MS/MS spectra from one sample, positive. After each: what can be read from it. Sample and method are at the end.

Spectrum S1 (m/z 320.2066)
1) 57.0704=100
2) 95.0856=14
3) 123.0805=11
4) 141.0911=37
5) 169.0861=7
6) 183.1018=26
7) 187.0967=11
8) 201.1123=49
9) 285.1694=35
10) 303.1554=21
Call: C15H30NO6+; most likely C15H26O6 as [M+NH4]+. No structure assigned. Retention time: 3.6 min.

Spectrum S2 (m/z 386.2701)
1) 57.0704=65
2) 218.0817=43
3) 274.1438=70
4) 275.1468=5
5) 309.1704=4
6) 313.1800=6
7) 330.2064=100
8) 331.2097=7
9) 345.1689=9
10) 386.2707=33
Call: C24H36NO3+; most likely C24H35NO3 as [M+H]+. No structure assigned. Retention time: 4.2 min.

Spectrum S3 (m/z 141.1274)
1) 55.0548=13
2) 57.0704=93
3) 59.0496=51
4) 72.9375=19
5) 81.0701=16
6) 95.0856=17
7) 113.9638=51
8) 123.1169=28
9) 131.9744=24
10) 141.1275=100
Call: C9H17O+; most likely C9H16O as [M+H]+. No structure assigned. Retention time: 2.9 min.

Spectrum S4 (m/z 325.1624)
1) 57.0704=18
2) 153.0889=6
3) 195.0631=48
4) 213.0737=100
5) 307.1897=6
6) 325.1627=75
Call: C15H26NaO6+; most likely C15H26O6 as [M+Na]+. No structure assigned. Retention time: 3.4 min.

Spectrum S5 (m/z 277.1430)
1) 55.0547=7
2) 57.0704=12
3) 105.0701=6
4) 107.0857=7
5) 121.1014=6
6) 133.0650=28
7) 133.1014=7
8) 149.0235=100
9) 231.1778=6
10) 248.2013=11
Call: C16H21O4+; most likely C16H20O4 as [M+H]+. No structure assigned. Class: Benzene and substituted derivatives. Retention time: 3.8 min.

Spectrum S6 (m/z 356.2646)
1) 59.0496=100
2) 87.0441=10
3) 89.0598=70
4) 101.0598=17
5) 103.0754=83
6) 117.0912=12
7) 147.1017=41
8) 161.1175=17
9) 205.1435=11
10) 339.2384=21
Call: C16H38NO7+; most likely C16H34O7 as [M+NH4]+. No structure assigned. Class: Organooxygen compounds. Retention time: 2.3 min.

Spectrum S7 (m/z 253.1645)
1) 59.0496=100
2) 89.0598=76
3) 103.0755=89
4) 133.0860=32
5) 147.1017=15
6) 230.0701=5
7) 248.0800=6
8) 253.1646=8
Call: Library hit: 2,5,8,11,14-Pentaoxahexadecan-16-ol; C11H24O6; [M+H]+; COCCOCCOCCOCCOCCO. Class: Organic oxygen compounds > Organooxygen compounds. Retention time: 1.7 min.

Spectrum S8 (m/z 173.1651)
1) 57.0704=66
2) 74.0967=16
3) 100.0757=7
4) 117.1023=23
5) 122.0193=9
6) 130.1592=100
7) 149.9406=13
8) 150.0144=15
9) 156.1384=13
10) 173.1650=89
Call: C9H21N2O+; most likely C9H20N2O as [M+H]+. No structure assigned. Class: Organic carbonic acids and derivatives. Retention time: 3.0 min.
Structure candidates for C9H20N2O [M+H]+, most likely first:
  0.53 1,1-dibutylurea, CCCCN(CCCC)C(N)=O
  0.47 none of these

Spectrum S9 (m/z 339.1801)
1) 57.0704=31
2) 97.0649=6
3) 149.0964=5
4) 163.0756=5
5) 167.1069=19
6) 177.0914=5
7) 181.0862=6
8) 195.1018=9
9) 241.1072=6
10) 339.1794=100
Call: The ion is C18H27O6+. Retention time: 4.2 min.

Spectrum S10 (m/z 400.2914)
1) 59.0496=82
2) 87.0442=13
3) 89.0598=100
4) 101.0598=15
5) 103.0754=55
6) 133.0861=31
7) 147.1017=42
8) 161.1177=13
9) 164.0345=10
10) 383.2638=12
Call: C18H42NO8+; most likely C18H38O8 as [M+NH4]+. No structure assigned. Class: Organooxygen compounds. Retention time: 2.4 min.

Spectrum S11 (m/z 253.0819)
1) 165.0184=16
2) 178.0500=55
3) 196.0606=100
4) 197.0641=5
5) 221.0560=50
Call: C11H13N2O5+; most likely C11H12N2O5 as [M+H]+. No structure assigned. Class: Benzene and substituted derivatives. Retention time: 1.8 min.

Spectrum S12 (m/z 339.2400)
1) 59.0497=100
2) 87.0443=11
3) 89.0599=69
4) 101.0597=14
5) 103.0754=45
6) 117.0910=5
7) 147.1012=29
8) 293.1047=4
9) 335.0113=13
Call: C16H35O7+; most likely C16H34O7 as [M+H]+. No structure assigned. Class: Organooxygen compounds. Retention time: 2.3 min.

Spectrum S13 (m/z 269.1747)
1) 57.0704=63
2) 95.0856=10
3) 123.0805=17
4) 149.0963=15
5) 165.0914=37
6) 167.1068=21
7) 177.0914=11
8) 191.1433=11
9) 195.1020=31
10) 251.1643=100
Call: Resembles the [M+H]+ spectrum of 2-((1S)-1-Hydroxypentyl)-4-methoxy-2,3-dihydropyran-6-one (CCCCC(O)C1CC(OC)=CC(=O)O1, m/z 215.1278); the precursor differs by +C4H6. (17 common, 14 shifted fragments) Ion C15H25O4+, neutral C15H24O4. The scaffold is a hypothesis. Retention time: 3.5 min.

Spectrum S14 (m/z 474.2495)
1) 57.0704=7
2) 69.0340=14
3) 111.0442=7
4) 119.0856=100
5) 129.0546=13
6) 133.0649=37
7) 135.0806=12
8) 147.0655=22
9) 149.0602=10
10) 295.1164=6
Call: Unknown. Retention time: 3.5 min.

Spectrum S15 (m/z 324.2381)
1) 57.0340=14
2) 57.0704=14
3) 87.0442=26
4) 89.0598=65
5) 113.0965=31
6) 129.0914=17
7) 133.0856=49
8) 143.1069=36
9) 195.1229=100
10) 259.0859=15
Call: C15H34NO6+; most likely C15H30O6 as [M+NH4]+. No structure assigned. Class: Organooxygen compounds. Retention time: 2.6 min.

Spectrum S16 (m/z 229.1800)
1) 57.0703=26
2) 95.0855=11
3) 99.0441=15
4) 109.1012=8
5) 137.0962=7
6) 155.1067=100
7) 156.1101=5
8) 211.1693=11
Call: C13H25O3+; most likely C13H24O3 as [M+H]+. No structure assigned. Retention time: 3.9 min.

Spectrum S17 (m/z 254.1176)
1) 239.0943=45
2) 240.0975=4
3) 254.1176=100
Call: C16H16NO2+; most likely C16H15NO2 as [M+H]+. No structure assigned. Retention time: 2.8 min.

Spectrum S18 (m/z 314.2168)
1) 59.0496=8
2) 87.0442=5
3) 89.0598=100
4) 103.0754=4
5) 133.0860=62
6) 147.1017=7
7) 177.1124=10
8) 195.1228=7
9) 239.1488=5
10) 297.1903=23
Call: C13H32NO7+; most likely C13H28O7 as [M+NH4]+. No structure assigned. Class: Organooxygen compounds. Retention time: 1.7 min.
Structure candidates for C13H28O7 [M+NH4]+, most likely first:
  0.30 hexaethylene glycol monomethyl ether, COCCOCCOCCOCCOCCOCCO
  0.25 OCCCOCCOCCOCCOCCOCCO
  0.07 CC(O)COCCOCCOCCOCCOCCO
  0.38 none of these

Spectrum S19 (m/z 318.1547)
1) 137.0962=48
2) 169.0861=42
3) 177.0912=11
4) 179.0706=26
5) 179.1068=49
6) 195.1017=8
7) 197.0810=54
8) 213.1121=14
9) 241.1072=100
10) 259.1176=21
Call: C14H24NO7+; most likely C14H20O7 as [M+NH4]+. No structure assigned. Retention time: 2.7 min.

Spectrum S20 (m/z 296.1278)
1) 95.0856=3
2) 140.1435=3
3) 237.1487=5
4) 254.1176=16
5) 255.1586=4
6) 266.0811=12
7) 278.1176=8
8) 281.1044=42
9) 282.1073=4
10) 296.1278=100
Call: C18H18NO3+; most likely C18H17NO3 as [M+H]+. No structure assigned. Retention time: 3.1 min.

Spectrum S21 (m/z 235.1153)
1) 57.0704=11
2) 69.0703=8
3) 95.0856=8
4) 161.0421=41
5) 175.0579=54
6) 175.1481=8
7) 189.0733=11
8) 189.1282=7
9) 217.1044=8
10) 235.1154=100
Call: The ion is C14H19OS+. Retention time: 3.3 min.

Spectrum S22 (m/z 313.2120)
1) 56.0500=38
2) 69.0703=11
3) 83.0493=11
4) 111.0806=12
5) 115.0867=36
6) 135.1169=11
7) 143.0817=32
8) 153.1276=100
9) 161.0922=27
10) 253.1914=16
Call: C16H29N2O4+; most likely C16H28N2O4 as [M+H]+. No structure assigned. Class: Carboxylic acids and derivatives. Retention time: 3.0 min.
Structure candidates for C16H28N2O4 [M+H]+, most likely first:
  0.16 CCCCCCCC=CC(=O)NC(CCNC(C)=O)C(=O)O (in silico)
  0.04 CCCCCCCC=CC(=O)N(C)C(=O)CCC(N)C(=O)O
  0.80 none of these

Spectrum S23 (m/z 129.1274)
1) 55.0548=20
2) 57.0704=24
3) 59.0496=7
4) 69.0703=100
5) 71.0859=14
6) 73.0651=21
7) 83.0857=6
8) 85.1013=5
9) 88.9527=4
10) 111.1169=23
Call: The ion is C8H17O+. Retention time: 2.3 min.

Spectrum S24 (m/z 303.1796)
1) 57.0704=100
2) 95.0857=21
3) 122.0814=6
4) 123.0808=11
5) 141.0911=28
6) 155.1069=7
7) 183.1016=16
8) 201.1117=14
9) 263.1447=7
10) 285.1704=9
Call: Ion formula probably C15H27O6+. Retention time: 3.6 min.

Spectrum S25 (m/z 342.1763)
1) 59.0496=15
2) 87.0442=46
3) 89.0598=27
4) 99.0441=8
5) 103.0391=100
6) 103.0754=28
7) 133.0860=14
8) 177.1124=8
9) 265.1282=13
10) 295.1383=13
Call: C13H28NO9+; most likely C13H24O9 as [M+NH4]+. No structure assigned. Class: Carboxylic acids and derivatives. Retention time: 1.9 min.
Structure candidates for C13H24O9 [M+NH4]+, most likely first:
  0.16 COC(=O)COCCOCCOCCOCCOCC(=O)O
  0.84 none of these

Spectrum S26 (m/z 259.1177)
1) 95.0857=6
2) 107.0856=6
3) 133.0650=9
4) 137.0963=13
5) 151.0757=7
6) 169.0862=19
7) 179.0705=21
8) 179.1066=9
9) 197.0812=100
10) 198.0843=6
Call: Ion C12H19O6+; neutral C12H18O6, RDBE 4; structure open. Retention time: 3.2 min.

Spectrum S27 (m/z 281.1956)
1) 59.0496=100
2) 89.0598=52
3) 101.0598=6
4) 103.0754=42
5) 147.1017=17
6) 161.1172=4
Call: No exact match. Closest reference: 2,5,8,11,14-Pentaoxahexadecan-16-ol, COCCOCCOCCOCCOCCO ([M+H]+ 253.1646), shifted by +28.0313 (+C2H4). 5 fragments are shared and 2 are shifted. Ion C13H29O6+, neutral C13H28O6. The scaffold is a hypothesis. Retention time: 2.0 min.

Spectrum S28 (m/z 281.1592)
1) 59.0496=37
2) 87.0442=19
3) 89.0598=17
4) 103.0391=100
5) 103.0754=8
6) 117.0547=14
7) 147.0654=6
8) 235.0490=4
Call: C12H25O7+; most likely C12H24O7 as [M+H]+. No structure assigned. Class: Carboxylic acids and derivatives. Retention time: 1.8 min.
Structure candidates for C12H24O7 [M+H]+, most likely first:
  0.21 COCCOCCOCCOCCOCC(=O)OC
  0.06 COCCOCCOCCOCC(=O)OCCOC (in silico)
  0.73 none of these

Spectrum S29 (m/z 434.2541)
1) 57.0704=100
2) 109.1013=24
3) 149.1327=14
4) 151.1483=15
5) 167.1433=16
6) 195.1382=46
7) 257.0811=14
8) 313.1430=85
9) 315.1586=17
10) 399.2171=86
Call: C24H36NO6+; most likely C24H32O6 as [M+NH4]+. No structure assigned. Retention time: 4.2 min.

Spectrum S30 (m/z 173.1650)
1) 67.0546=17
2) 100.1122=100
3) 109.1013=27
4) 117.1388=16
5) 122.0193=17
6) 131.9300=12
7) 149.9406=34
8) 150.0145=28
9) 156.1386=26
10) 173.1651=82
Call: The ion is C9H21N2O+. Class: Carboxylic acids and derivatives. Possibly formed in the source. Retention time: 2.0 min.

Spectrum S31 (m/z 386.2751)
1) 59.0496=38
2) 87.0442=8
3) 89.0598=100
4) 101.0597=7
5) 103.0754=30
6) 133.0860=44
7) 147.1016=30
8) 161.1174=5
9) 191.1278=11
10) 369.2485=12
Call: C17H40NO8+; most likely C17H36O8 as [M+NH4]+. No structure assigned. Class: Organooxygen compounds. Retention time: 2.2 min.

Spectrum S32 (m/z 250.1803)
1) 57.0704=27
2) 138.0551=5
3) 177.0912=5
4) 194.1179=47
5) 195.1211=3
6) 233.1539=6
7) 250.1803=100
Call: The ion is C15H24NO2+. Class: Benzene and substituted derivatives. Retention time: 3.5 min.

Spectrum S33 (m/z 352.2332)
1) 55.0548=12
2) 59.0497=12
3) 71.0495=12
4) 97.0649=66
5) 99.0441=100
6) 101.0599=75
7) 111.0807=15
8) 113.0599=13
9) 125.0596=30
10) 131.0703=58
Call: C16H34NO7+; most likely C16H30O7 as [M+NH4]+. No structure assigned. Retention time: 1.8 min.

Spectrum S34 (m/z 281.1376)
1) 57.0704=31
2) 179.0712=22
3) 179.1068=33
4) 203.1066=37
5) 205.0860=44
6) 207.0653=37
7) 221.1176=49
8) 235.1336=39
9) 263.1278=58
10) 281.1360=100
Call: Unknown. Retention time: 3.2 min.

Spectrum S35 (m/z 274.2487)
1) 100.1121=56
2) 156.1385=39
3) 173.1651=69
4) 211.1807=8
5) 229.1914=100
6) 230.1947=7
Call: C14H32N3O2+; most likely C14H28N2O2 as [M+NH4]+. No structure assigned. Retention time: 2.0 min.
Structure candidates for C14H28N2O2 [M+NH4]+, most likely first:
  0.30 N-[6-(propanoylamino)hexyl]pentanamide, CCCCC(=O)NCCCCCCNC(=O)CC
  0.03 CCC(=O)NCCCCCCNC(=O)CC(C)C (in silico)
  0.67 none of these

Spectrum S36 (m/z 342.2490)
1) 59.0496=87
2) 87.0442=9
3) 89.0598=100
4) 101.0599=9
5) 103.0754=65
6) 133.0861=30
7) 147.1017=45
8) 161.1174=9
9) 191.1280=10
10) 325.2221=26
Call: C15H36NO7+; most likely C15H32O7 as [M+NH4]+. No structure assigned. Class: Organooxygen compounds. Retention time: 2.1 min.
Structure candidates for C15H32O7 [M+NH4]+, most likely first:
  0.11 CCOCCOCCOCCOCCOCCOCCOC
  0.08 COCCOCCCOCCOCCOCCOCCOC (in silico)
  0.03 OCCCOCCCOCCCOCCOCCOCCO (in silico)
  0.78 none of these

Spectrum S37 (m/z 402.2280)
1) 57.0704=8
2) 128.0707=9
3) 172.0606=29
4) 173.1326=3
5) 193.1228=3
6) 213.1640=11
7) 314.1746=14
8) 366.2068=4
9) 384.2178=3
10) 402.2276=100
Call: C23H32NO5+; most likely C23H31NO5 as [M+H]+. No structure assigned. Retention time: 4.0 min.

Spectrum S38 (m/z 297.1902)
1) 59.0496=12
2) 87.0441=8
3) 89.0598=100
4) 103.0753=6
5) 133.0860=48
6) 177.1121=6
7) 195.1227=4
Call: Level 3: related to the [M+H]+ ion of Tetraethyleneglycol monobutyl ether, CCCCOCCOCCOCCOCCO, with +CH2O2 (+46.0055 Da). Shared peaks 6, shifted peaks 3. Likely C13H28O7, observed as [M+H]+. The scaffold is a hypothesis. Retention time: 1.7 min.

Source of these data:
Source given for the study: environmental samples
MS platform: Q Exactive
Preparation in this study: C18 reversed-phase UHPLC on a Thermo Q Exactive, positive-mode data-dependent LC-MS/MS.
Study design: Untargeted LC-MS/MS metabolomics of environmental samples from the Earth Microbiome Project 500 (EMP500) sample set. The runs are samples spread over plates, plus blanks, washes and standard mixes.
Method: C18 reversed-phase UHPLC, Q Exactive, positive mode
Title: EMP 500 Metabolomics
